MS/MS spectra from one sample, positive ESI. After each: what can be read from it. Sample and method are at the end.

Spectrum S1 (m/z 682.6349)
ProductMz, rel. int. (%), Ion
262.253, 70, C18H32N+
263.241, 16, 
280.264, 78, C18H34NO+
281.269, 17, 
298.275, 47, C18H36NO2+
384.384, 13, C24H50NO2+
646.613, 26, C42H80NO3+ (loss of 2 H2O)
664.624, 100, C42H82NO4+ (loss of H2O)
665.627, 56, 
682.637, 19, precursor
-> Likely formula C42H83NO5 ([M+H]+, ion C42H84NO5+). Likely class: Sphingolipids. Observed at 604 s.

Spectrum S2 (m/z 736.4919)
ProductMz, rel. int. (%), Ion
121.103, 5, C9H13+
164.009, 7, 
261.222, 7, C18H29O+
304.264, 7, C20H34NO+
335.257, 8, 
575.504, 7, C37H67O4+
595.473, 100, 
596.476, 50, 
597.484, 15, 
695.465, 5, C39H68O8P+ (loss of C2H3N)
-> Lipid: PE 36:6 (C41H70NO8P, [M+H]+). Observed at 584 s.

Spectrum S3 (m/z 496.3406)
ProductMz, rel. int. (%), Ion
86.098, 4, C5H12N+
104.108, 21, C5H14NO+
125.000, 8, C2H6O4P+
184.074, 100, C5H15NO4P+
185.077, 6, 
313.275, 5, C19H37O3+
478.329, 4, 
496.340, 17, precursor
-> Level 3: LPC 16:0 | C24H50NO7P | [M+H]+. Observed at 422 s.

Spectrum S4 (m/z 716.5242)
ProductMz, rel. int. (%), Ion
95.086, 6, C7H11+
121.102, 4, C9H13+
135.119, 4, 
239.237, 5, C16H31O+
575.504, 100, C37H67O4+
576.509, 46, 
577.511, 9, 
599.499, 15, 
600.511, 7, C35H71NO4P+
621.488, 16, C34H70O7P+ (loss of C5H5NO)
-> [M+H]+ of PE 34:2, C39H74NO8P (rule-based lipid annotation). Observed at 613 s.

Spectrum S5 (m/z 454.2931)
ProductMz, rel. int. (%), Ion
98.985, 4, 
109.103, 4, 
155.010, 7, 
282.280, 18, C18H36NO+
313.274, 100, C19H37O3+
314.276, 20, 
315.281, 4, 
-> lysophosphatidylethanolamine; LPE 16:0; C21H44NO7P; [M+H]+. Observed at 418 s.

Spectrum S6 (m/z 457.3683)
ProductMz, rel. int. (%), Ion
109.102, 5, C8H13+
119.086, 4, C9H11+
135.117, 7, C10H15+
175.148, 7, C13H19+
189.164, 6, C14H21+
203.180, 6, C15H23+
235.171, 7, C15H23O2+
439.358, 17, C30H47O2+ (loss of H2O)
440.361, 6, 
457.368, 100, precursor
-> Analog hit: Soyaspongenol C | CC1(C)C=CC2(C)CCC3(C)C(=CCC4C5(C)CCC(O)C(C)(CO)C5CCC43C)C2C1 | [M+H]+ | delta +15.9949 | +O. (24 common, 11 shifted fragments) That gives C30H48O3 ([M+H]+). Treat the relationship as a lead only. Observed at 441 s.

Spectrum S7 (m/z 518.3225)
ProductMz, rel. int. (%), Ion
104.108, 24, C5H14NO+
146.983, 12, C2H5NaO4P+
313.275, 24, C19H37O3+
314.279, 5, 
459.248, 100, C21H41NaO7P+ (loss of C3H9N)
460.254, 26, 
475.214, 3, 
518.323, 16, precursor
-> [M+Na]+ of LPC 16:0, C24H50NO7P. Observed at 422 s.

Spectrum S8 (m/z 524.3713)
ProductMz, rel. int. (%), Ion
86.098, 3, 
104.108, 21, 
124.999, 8, C2H6O4P+
184.074, 100, C5H15NO4P+
185.077, 8, 
258.111, 6, C8H21NO6P+
341.307, 6, C21H41O3+
506.364, 6, C26H53NO6P+ (loss of H2O)
524.371, 21, precursor
-> [M+H]+ of LPC 18:0, C26H54NO7P (rule-based lipid annotation). Observed at 460 s.

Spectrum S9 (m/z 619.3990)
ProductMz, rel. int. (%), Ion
163.040, 48, C9H7O3+
203.180, 6, C15H23+
393.972, 7, 
439.357, 6, C30H47O2+
475.993, 9, 
477.989, 13, 
540.006, 35, 
558.017, 13, 
601.390, 11, C39H53O5+ (loss of H2O)
619.399, 100, precursor
-> Likely formula C39H54O6 ([M+H]+, ion C39H55O6+). Likely class: Prenol lipids. Observed at 476 s.

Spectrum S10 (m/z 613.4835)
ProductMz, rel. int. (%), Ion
109.103, 11, 
147.118, 11, C11H15+
161.132, 10, C12H17+
259.208, 12, C18H27O+
261.221, 22, C18H29O+
335.259, 38, C21H35O3+
336.263, 10, 
337.276, 11, C21H37O3+
595.469, 14, 
613.483, 100, precursor
-> Likely formula C39H64O5 ([M+H]+, ion C39H65O5+). Likely class: Glycerolipids. Observed at 575 s.

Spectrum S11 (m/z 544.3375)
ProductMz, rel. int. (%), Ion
135.119, 6, 
146.983, 100, C2H5NaO4P+
147.983, 5, 
240.101, 4, 
339.291, 69, C21H39O3+
340.293, 11, 
485.263, 71, C23H43NaO7P+ (loss of C3H9N)
486.269, 19, 
487.275, 4, 
544.339, 37, precursor
-> Likely formula C26H52NO7P ([M+Na]+, ion C26H52NNaO7P+). Likely class: Glycerophospholipids. Observed at 425 s.

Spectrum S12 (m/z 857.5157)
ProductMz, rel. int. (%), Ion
283.020, 100, C6H13NaO9P+
284.022, 4, 
441.297, 4, 
575.504, 17, 
576.510, 8, 
577.510, 4, 
597.490, 5, 
857.513, 24, precursor
-> Likely formula C43H79O13P ([M+Na]+, ion C43H79NaO13P+). Likely class: Glycerophospholipids. Observed at 603 s.

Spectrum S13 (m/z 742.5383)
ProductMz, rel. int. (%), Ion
148.999, 12, 
164.008, 16, 
306.281, 35, C20H36NO+
307.279, 13, 
337.275, 15, C21H37O3+
576.507, 13, 
601.519, 100, C39H69O4+
602.523, 37, 
603.530, 24, 
739.540, 16, 
-> The ion is C41H77NO8P+. Likely class: Glycerophospholipids. Observed at 594 s.

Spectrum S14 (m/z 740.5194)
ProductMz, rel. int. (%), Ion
120.969, 15, C2H2O4P+
148.997, 16, 
164.010, 40, 
306.281, 100, C20H36NO+
307.284, 19, 
337.273, 51, C21H37O3+
575.502, 18, 
597.483, 29, 
695.460, 16, 
738.508, 22, 
-> The ion is C41H75NO8P+. Likely class: Glycerophospholipids. Observed at 564 s.

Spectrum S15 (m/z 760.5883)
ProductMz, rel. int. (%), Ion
184.074, 100, C5H15NO4P+
185.076, 10, 
186.080, 4, 
313.273, 4, 
573.484, 9, 
760.586, 10, precursor
-> Lipid: PC 34:1 (C42H82NO8P, [M+H]+). Sum composition; the individual chains are not resolved. Observed at 522 s.

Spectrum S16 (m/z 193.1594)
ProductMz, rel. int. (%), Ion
91.056, 14, 
95.050, 27, C6H7O+ (loss of C7H14)
95.085, 14, C7H11+ (loss of C6H10O)
107.086, 23, C8H11+ (loss of C5H10O)
109.066, 100, C7H9O+ (loss of C6H12)
109.102, 12, C8H13+ (loss of C5H8O)
119.086, 25, C9H11+ (loss of C4H10O)
133.102, 18, C10H13+ (loss of C3H8O)
135.116, 20, C10H15+ (loss of C3H6O)
175.148, 16, C13H19+ (loss of H2O)
-> The ion is C13H21O+. Observed at 414 s.
Ranked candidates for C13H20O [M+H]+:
Ionone, CC(=O)C=CC1C(C)=CCCC1(C)C 39%
pseudoionone, CC(=O)C=CC=C(C)CCC=C(C)C 10%
7-methyl-4-propan-2-yl-1,3,3a,4,5,7a-hexahydroinden-2-one, CC1=CCC(C(C)C)C2CC(=O)CC12 4%
something else 47%

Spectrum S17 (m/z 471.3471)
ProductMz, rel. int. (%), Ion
135.116, 3, 
175.147, 3, 
189.165, 10, C14H21+
217.158, 6, C15H21O+
235.169, 11, C15H23O2+
317.211, 3, C20H29O3+
407.336, 4, 
425.342, 14, C29H45O2+ (loss of CH2O2)
426.344, 3, 
471.347, 100, precursor
-> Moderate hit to enoxolone, CC1(C(=O)O)CCC2(C)CCC3(C)C(=CC(=O)C4C5(C)CCC(O)C(C)(C)C5CCC43C)C2C1; C30H46O4 as [M+H]+. The formula is firmer than the structure. The spectrum does not separate it from CC1(C(=O)O)CCC2(C)CCC3(C)C(=C2C1)CC(=O)C1C2(C)CCC(O)C(C)(C)C2CCC13C. Compound class: Lipids and lipid-like molecules > Prenol lipids. Observed at 430 s.

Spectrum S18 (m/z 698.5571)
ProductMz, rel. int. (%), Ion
250.253, 7, C17H32N+
262.254, 100, C18H32N+
263.256, 19, 
280.264, 17, C18H34NO+
281.269, 4, 
500.484, 7, C34H62NO+
518.494, 16, C34H64NO2+
519.497, 5, 
599.504, 6, C39H67O4+ (loss of CH9NO4)
680.547, 6, C40H74NO7+ (loss of H2O)
-> Likely formula C40H75NO8 ([M+H]+, ion C40H76NO8+). Likely class: Sphingolipids. Observed at 606 s.

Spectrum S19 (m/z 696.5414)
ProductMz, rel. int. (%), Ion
250.255, 11, C17H32N+
262.254, 100, C18H32N+
263.257, 18, 
280.266, 11, C18H34NO+
516.478, 20, C34H62NO2+
517.481, 9, 
518.491, 11, 
534.486, 6, 
599.505, 10, C39H67O4+ (loss of CH7NO4)
696.545, 10, precursor
-> Likely formula C40H73NO8 ([M+H]+, ion C40H74NO8+). Likely class: Sphingolipids. Observed at 595 s.

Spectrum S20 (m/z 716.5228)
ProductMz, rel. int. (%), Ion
121.102, 3, 
135.117, 3, 
237.222, 6, C16H29O+
265.253, 6, C18H33O+
280.264, 7, C18H34NO+
311.258, 3, 
339.290, 3, 
575.504, 100, C37H67O4+
576.508, 47, 
577.511, 11, 
-> Level 3: PE 34:2 | C39H74NO8P | [M+H]+. Observed at 563 s.

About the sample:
Source given for the study: food metagenome
Mass spectrometer: maXis
Material: Raspberries
Method: dilution 1x
Dataset: GFOP - subsets - Qemistree
Keywords: food, global foodomics
